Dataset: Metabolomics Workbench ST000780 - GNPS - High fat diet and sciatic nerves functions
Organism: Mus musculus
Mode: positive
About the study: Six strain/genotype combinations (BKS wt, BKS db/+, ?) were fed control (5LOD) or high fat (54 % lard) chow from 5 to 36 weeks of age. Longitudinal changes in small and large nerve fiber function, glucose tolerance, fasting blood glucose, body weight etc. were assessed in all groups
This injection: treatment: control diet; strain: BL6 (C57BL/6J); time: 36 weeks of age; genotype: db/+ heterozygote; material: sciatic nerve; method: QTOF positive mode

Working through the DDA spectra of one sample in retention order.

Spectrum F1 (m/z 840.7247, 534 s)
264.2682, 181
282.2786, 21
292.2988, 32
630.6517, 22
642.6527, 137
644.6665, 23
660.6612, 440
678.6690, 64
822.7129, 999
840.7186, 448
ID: C50H98NO8+; most likely C50H97NO8 as [M+H]+. No structure assigned. Class: Sphingolipids. (p = 0.99).
Peaks: 264.2682: C18H34N+ | 642.6527: C44H84NO+ | 660.6612: C44H86NO2+ | 822.7129: C50H96NO7+ (H2O lost)

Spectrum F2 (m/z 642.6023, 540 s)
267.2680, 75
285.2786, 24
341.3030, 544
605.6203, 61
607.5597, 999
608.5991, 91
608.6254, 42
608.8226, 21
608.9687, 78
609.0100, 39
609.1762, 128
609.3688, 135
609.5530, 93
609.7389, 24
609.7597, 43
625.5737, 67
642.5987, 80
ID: Level 3: DG 18:0_18:0 | C39H76O5 | [M+NH4]+. Branching and the place of the chain on the backbone are not determined.
Peaks: 267.2680: C18H35O+ | 341.3030: C21H41O3+ | 625.5737: C39H77O5+ (NH3 lost) | 642.5987: C39H80NO5+ precursor

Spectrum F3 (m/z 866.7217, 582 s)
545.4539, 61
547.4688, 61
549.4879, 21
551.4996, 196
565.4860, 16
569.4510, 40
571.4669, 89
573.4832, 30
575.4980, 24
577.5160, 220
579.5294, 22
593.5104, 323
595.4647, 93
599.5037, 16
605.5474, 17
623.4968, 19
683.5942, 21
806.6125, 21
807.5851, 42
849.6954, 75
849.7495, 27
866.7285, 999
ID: C55H96NO6+; most likely C55H92O6 as [M+NH4]+. No structure assigned. Class: Glycerolipids. (p = 0.96).
Peaks: 545.4539: C35H61O4+ | 547.4688: C35H63O4+ | 549.4879: C35H65O4+ | 551.4996: C35H67O4+ | 577.5160: C37H69O4+ | 593.5104: C37H69O5+ | 599.5037: C39H67O4+ | 605.5474: C39H73O4+ | 683.5942: C45H79O4+ | 849.6954: C55H93O6+ (NH3 lost) | 866.7285: C55H96NO6+ precursor

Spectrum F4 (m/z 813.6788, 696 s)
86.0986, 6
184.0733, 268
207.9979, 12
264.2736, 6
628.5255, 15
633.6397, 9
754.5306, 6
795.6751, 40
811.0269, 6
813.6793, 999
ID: Level 3: SM 42:2;O2 | C47H93N2O6P | [M+H]+. Only the total of carbons and double bonds is known.
Peaks: 184.0733: C5H15NO4P+ | 795.6751: C47H92N2O5P+ (H2O lost) | 813.6793: C47H94N2O6P+ precursor

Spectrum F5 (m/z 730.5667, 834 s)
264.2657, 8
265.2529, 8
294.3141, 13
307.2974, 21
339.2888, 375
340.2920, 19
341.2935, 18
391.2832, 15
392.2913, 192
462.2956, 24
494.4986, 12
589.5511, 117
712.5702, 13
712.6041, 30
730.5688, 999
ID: C41H81NO7P+; most likely C41H80NO7P as [M+H]+. No structure assigned. (p = 0.99).
Peaks: 307.2974: C21H39O+ | 339.2888: C21H39O3+ | 392.2913: C20H43NO4P+ | 462.2956: C23H45NO6P+ | 730.5688: C41H81NO7P+ precursor
